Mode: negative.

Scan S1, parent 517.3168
517.3178 (100)[precursor]  59.0138 (29)[C2H3O2-]  291.1238 (23)[C16H19O5-]  261.1130 (20)[C15H17O4-]  273.1132 (10)[C16H17O4-]  375.1816 (9)[C21H27O6-]  205.0869 (7)[C12H13O3-]  405.1929 (7)[C22H29O7-]  387.1805 (5)[C22H27O6-]  487.3063 (4)[C29H43O6- (CH2O lost)]  389.1960 (4)[C22H29O6-]  223.0611 (4)[C11H11O5-]  319.1562 (3)[C18H23O5-]  219.0663 (3)[C12H11O4-]  292.1280 (3)  499.3052 (3)[C30H43O6- (H2O lost)]  193.0510 (3)[C10H9O4-]  448.2459 (3)
Assignment: Ion C30H45O7-, likely [M-H]- of C30H46O7; structure open. Estimated probability 0.99. Energy setting: 27.5.

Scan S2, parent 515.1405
191.0562 (100)[C7H11O6-]  161.0457 (22)[C6H9O5-]  353.0880 (14)[C16H17O9-]  99.0453 (10)[C5H7O2-]  57.0345 (8)[C3H5O-]  85.0297 (5)[C4H5O2-]  192.0596 (4)
Assignment: Ion C22H27O14-, likely [M-H]- of C22H28O14; structure open. Estimated probability 1.00. Energy setting: 27.5.
Chance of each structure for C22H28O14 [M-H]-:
O=C(C=Cc1ccc(OC2OC(CO)C(O)C(O)C2O)c(O)c1)OC1CC(O)(C(=O)O)CC(O)C1O: 16%
O=C(C=Cc1ccc(O)c(O)c1)OC1CC(O)(C(=O)OC2OC(CO)C(O)C(O)C2O)CC(O)C1O (in silico): 8%
4-O-(4-O-glucopyranosylcaffeoyl)quinic acid, O=C(C=Cc1ccc(OC2OC(CO)C(O)C(O)C2O)c(O)c1)OC1C(O)CC(O)(C(=O)O)CC1O: 5%
something else: 71%

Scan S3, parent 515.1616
173.0459 (100)[C7H9O5-]  341.1093 (81)[C12H21O11-]  93.0347 (50)[C6H5O-]  111.0454 (21)[C6H7O2-]  89.0245 (21)[C3H5O3-]  59.0139 (21)[C2H3O2-]  73.0296 (20)[C3H5O2-]  71.0139 (19)[C3H3O2-]  137.0247 (15)[C7H5O3-]  179.0565 (13)[C6H11O6-]  155.0353 (11)[C7H7O4-]  101.0246 (10)[C4H5O3-]  119.0353 (9)[C4H7O4-]  191.0568 (9)[C7H11O6-]  113.0247 (8)[C5H5O3-]  83.0502 (8)[C5H7O-]  342.1139 (7)  99.0090 (7)[C4H3O3-]
Assignment: Ion formula C19H31O16-; adduct and structure open. Estimated probability 0.96. Energy setting: 27.5.

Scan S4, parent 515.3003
111.0453 (100)[C6H7O2-]  429.2281 (66)[C25H33O6- (C5H10O lost)]  515.3004 (63)[precursor]  441.2652 (39)[C27H37O5- (C3H6O2 lost)]  430.2354 (24)[C25H34O6-•]  113.0610 (22)[C6H9O2-]  273.1133 (20)[C16H17O4-]  233.0819 (18)[C13H13O4-]  483.2738 (17)[C29H39O6- (CH4O lost)]  219.0665 (16)[C12H11O4-]  385.2010 (16)[C23H29O5-]  68.9981 (12)[C3HO2-]  317.1394 (10)[C18H21O5-]  220.0738 (10)[C12H12O4-•]  362.1733 (8)  442.2669 (6)  275.1296 (6)[C16H19O4-]  204.0796 (6)
Assignment: Ion formula C30H43O7-; adduct and structure open. Estimated probability 0.99. Energy setting: 27.5.

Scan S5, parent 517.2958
517.2958 (100)[precursor]  309.1134 (28)[C19H17O4-]  405.1708 (22)[C25H25O5-]  267.0661 (14)[C16H11O4-]  145.0298 (13)[C9H5O2-]  241.0507 (9)[C14H9O4-]  242.0580 (5)[C14H10O4-•]  310.1180 (4)  231.0667 (4)[C13H11O4-]  406.1748 (3)  295.0984 (3)[C18H15O4-]  393.1718 (3)[C24H25O5-]  281.1194 (3)[C18H17O3-]  323.1284 (2)[C20H19O4-]  255.0667 (2)[C15H11O4-]  253.0505 (2)[C15H9O4-]  189.0192 (2)  268.0698 (2)
Assignment: Ion C33H41O5-, likely [M-H]- of C33H42O5; structure open. Estimated probability 1.00. Energy setting: 27.5.
Chance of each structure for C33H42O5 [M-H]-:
Hypercalin B, C=C(C)C1CCC(C)(O)C1CC1=C(O)C(CC=C(C)C)(CC=C(C)C)C(=O)C(C(=O)c2ccccc2)=C1O: 21%
C=C(C)C1CCC(C)(O)C(C2=C(O)C(CC=C(C)C)(CC=C(C)C)C(=O)C(C(=O)c3ccccc3)=C2O)C1: 5%
something else: 74%

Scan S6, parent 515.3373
515.3378 (100)[precursor]  275.1287 (58)[C16H19O4-]  403.2121 (22)[C23H31O6-]  207.0663 (10)[C11H11O4-]  415.2494 (9)[C25H35O5-]  373.2034 (6)[C22H29O5-]  111.0454 (6)[C6H7O2-]  339.2335 (6)[C23H31O2-]  276.1329 (6)  233.0817 (5)[C13H13O4-]  289.1445 (5)[C17H21O4-]  261.1135 (4)[C15H17O4-]  205.0868 (3)[C12H13O3-]  391.2119 (3)[C22H31O6-]  404.2177 (3)
Assignment: Ion C31H47O6-, likely [M-H]- of C31H48O6; structure open. Estimated probability 0.99. Energy setting: 27.5.

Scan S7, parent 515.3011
111.0454 (100)[C6H7O2-]  515.3000 (96)[precursor]  429.2281 (67)[C25H33O6- (C5H10O lost)]  113.0610 (64)[C6H9O2-]  305.1758 (45)[C18H25O4-]  337.1656 (30)[C18H25O6-]  347.1867 (28)[C20H27O5-]  193.0871 (26)[C11H13O3-]  275.1290 (26)[C16H19O4-]  68.9982 (18)[C3HO2-]  233.0817 (14)[C13H13O4-]  430.2303 (11)  376.1907 (9)  345.2056 (9)  87.0452 (8)[C4H7O2-]  175.1131 (7)[C12H15O-]  109.0662 (7)[C7H9O-]  276.1342 (7)
Assignment: Ion C30H43O7-, likely [M-H]- of C30H44O7; structure open. Estimated probability 0.99. Energy setting: 27.5.

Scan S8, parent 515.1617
173.0458 (100)[C7H9O5-]  341.1092 (74)[C12H21O11-]  93.0347 (52)[C6H5O-]  73.0296 (22)[C3H5O2-]  111.0454 (22)[C6H7O2-]  89.0246 (20)[C3H5O3-]  59.0138 (18)[C2H3O2-]  71.0139 (17)[C3H3O2-]  137.0248 (17)[C7H5O3-]  155.0353 (11)[C7H7O4-]  179.0563 (10)[C6H11O6-]  101.0246 (8)[C4H5O3-]  83.0504 (8)[C5H7O-]  99.0090 (7)[C4H3O3-]  113.0246 (7)[C5H5O3-]  99.0453 (7)[C5H7O2-]  342.1128 (6)  174.0492 (6)
Assignment: Ion formula C19H31O16-; adduct and structure open. Estimated probability 0.96. Energy setting: 27.5.

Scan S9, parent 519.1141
261.0403 (100)[C13H9O6-]  243.0298 (74)[C13H7O5-]  477.1039 (38)[C22H21O12- (C2H2O lost)]  417.0829 (24)[C20H17O10-]  519.1144 (20)[precursor]  199.0402 (18)[C12H7O3-]  303.0511 (17)[C15H11O7-]  435.0937 (14)[C20H19O11- (C4H4O2 lost)]  262.0439 (9)  175.0402 (8)[C10H7O3-]  244.0332 (7)  459.0937 (7)[C22H19O11- (C2H4O2 lost)]  217.0508 (6)[C12H9O4-]  375.0723 (6)[C18H15O9-]  478.1069 (5)
Assignment: Ion C24H23O13-, likely [M-H]- of C24H24O13; structure open. Likely class: Organooxygen compounds. Estimated probability 1.00. Energy setting: 27.5.

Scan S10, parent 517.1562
211.0611 (100)[C10H11O5-]  210.0535 (94)[C10H10O5-•]  373.1141 (85)[C16H21O10-]  415.1246 (40)[C18H23O11-]  517.1556 (35)[precursor]  168.0067 (12)[C7H4O5-•]  61.9883 (10)  374.1177 (9)  193.0508 (9)[C10H9O4-]  165.0558 (8)[C9H9O3-]  57.0345 (7)[C3H5O-]  212.0646 (6)  111.0453 (6)[C6H7O2-]  99.0089 (5)[C4H3O3-]  181.0510 (5)[C9H9O4-]  209.0457 (5)[C10H9O5-]  416.1286 (5)  455.1555 (4)[C21H27O11- (CH2O3 lost)]
Assignment: Ion C22H29O14-, likely [M-H]- of C22H30O14; structure open. Estimated probability 0.99. Energy setting: 27.5.

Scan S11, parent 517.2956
517.2956 (100)[precursor]  323.1289 (50)[C20H19O4-]  145.0297 (16)[C9H5O2-]  405.1703 (14)[C25H25O5-]  309.1135 (14)[C19H17O4-]  267.0662 (7)[C16H11O4-]  324.1327 (6)  245.0819 (5)[C14H13O4-]  255.0658 (5)[C15H11O4-]  295.0979 (4)[C18H15O4-]  226.0633 (4)  241.0503 (4)[C14H9O4-]  377.1775 (3)[C24H25O4-]  177.0923 (3)[C11H13O2-]  406.1737 (3)  310.1187 (3)  391.1931 (3)[C25H27O4-]
Assignment: Ion C33H41O5-, likely [M-H]- of C33H42O5; structure open. Estimated probability 0.96. Energy setting: 27.5.
Chance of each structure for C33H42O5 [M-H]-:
Hypercalin B, C=C(C)C1CCC(C)(O)C1CC1=C(O)C(CC=C(C)C)(CC=C(C)C)C(=O)C(C(=O)c2ccccc2)=C1O: 21%
C=C(C)C1CCC(C)(O)C(C2=C(O)C(CC=C(C)C)(CC=C(C)C)C(=O)C(C(=O)c3ccccc3)=C2O)C1: 5%
something else: 74%

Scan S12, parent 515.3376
515.3376 (100)[precursor]  289.1446 (70)[C17H21O4-]  403.2126 (29)[C23H31O6-]  221.0820 (13)[C12H13O4-]  290.1482 (8)  387.2178 (8)[C23H31O5-]  125.0610 (7)[C7H9O2-]  247.0976 (7)[C14H15O4-]  404.2155 (5)  205.0870 (4)[C12H13O3-]  275.1290 (4)[C16H19O4-]  391.2126 (4)[C22H31O6-]  222.0887 (3)  233.0819 (3)[C13H13O4-]
Assignment: Ion C31H47O6-, likely [M-H]- of C31H48O6; structure open. Estimated probability 1.00. Energy setting: 27.5.

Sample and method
Source given for the study: Hypericum longistylum
Acquired on: Q Exactive
Dataset: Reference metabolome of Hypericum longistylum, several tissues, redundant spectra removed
